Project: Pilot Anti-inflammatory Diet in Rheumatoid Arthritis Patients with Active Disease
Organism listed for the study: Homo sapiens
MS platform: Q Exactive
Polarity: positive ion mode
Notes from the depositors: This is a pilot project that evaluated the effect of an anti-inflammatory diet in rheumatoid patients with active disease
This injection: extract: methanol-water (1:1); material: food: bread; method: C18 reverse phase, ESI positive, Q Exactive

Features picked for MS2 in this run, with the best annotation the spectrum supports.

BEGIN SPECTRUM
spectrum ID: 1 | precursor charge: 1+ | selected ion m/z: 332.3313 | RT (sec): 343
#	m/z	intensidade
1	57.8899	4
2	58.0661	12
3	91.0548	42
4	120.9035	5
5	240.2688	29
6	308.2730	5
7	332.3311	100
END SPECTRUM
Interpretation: Ion formula C23H42N+; adduct and structure open. Class: Benzene and substituted derivatives.
Annotated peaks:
- 332.3311 C23H42N+ (precursor)
- 240.2688 C16H34N+ loss of C7H8
- 91.0548 C7H7+
- 58.0661 C3H8N+

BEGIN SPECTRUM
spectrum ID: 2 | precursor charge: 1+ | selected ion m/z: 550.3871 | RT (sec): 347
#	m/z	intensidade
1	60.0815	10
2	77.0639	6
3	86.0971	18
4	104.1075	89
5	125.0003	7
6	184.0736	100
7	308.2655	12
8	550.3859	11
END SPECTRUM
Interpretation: lysophosphatidylcholine; LPC 20:1; C28H56NO7P; [M+H]+. The chain is known only by its carbons and double bonds.
Annotated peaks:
- 550.3859 C28H57NO7P+ (precursor)
- 184.0736 C5H15NO4P+
- 125.0003 C2H6O4P+
- 104.1075 C5H14NO+
- 86.0971 C5H12N+
- 60.0815 C3H10N+

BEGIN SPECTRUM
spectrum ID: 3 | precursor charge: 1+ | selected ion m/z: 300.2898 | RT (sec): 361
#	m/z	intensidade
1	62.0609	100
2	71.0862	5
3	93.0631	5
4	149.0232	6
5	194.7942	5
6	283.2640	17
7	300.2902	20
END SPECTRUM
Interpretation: Lipid: NAE 16:0 (C18H37NO2, [M+H]+).
Annotated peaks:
- 300.2902 C18H38NO2+ (precursor)
- 283.2640 C18H35O2+ loss of NH3
- 71.0862 C5H11+
- 62.0609 C2H8NO+

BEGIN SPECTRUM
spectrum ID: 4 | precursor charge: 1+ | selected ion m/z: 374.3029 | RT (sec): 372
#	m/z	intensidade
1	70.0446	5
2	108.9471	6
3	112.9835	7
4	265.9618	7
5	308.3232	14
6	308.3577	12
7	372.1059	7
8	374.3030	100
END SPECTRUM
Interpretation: Unknown.

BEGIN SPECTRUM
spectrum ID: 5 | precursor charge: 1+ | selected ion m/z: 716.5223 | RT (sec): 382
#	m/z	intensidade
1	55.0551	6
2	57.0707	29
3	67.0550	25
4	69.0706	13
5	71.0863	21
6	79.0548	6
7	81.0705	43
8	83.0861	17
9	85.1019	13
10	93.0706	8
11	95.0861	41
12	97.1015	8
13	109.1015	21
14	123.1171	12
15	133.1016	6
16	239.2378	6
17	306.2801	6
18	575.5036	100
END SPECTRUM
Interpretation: phosphatidylethanolamine; PE 34:2; C39H74NO8P; [M+H]+.
Annotated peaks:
- 575.5036 C37H67O4+ loss of C2H8NO4P
- 306.2801 C20H36NO+
- 239.2378 C16H31O+
- 133.1016 C10H13+
- 123.1171 C9H15+
- 109.1015 C8H13+
- 97.1015 C7H13+
- 95.0861 C7H11+
- 93.0706 C7H9+
- 85.1019 C6H13+
- 83.0861 C6H11+
- 81.0705 C6H9+
- 79.0548 C6H7+
- 71.0863 C5H11+
- 69.0706 C5H9+
- 67.0550 C5H7+
- 57.0707 C4H9+
- 55.0551 C4H7+

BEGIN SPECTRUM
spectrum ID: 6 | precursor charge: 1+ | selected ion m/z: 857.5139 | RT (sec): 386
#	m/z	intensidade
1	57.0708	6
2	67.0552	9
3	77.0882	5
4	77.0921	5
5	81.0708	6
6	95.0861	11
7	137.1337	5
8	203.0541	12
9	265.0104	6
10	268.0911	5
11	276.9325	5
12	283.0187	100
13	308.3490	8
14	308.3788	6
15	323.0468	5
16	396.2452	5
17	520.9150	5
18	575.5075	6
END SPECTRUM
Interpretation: [M+Na]+ of PI 34:2, C43H79O13P.
Annotated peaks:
- 575.5075 C37H67O4+
- 283.0187 C6H13NaO9P+
- 203.0541 C6H12NaO6+
- 137.1337 C10H17+
- 95.0861 C7H11+
- 81.0708 C6H9+
- 67.0552 C5H7+
- 57.0708 C4H9+

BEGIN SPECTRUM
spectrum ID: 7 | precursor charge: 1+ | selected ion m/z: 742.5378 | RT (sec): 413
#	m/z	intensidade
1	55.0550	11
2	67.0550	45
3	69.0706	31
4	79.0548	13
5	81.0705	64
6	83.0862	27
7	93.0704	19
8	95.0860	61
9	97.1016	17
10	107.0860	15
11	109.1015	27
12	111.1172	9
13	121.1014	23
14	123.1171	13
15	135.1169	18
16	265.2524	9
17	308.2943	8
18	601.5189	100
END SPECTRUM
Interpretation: [M+H]+ of PE 36:3, C41H76NO8P (rule-based lipid annotation).
Annotated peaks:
- 601.5189 C39H69O4+ loss of C2H8NO4P
- 308.2943 C20H38NO+
- 265.2524 C18H33O+
- 135.1169 C10H15+
- 123.1171 C9H15+
- 121.1014 C9H13+
- 111.1172 C8H15+
- 109.1015 C8H13+
- 107.0860 C8H11+
- 97.1016 C7H13+
- 95.0860 C7H11+
- 93.0704 C7H9+
- 83.0862 C6H11+
- 81.0705 C6H9+
- 79.0548 C6H7+
- 69.0706 C5H9+
- 67.0550 C5H7+
- 55.0550 C4H7+

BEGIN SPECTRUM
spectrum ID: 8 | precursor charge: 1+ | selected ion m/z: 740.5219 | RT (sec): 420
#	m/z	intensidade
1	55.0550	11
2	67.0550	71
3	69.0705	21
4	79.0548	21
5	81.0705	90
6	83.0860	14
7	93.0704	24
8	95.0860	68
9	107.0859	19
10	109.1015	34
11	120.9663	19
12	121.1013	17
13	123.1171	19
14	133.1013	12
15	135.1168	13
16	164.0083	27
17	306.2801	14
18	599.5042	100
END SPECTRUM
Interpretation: Fragments are those of a phosphatidylethanolamine. Mass fits PE 36:4, C41H74NO8P, as [M+H]+.
Annotated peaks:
- 599.5042 C39H67O4+ loss of C2H8NO4P
- 306.2801 C20H36NO+
- 135.1168 C10H15+
- 133.1013 C10H13+
- 123.1171 C9H15+
- 121.1013 C9H13+
- 109.1015 C8H13+
- 107.0859 C8H11+
- 95.0860 C7H11+
- 93.0704 C7H9+
- 83.0860 C6H11+
- 81.0705 C6H9+
- 79.0548 C6H7+
- 69.0705 C5H9+
- 67.0550 C5H7+
- 55.0550 C4H7+
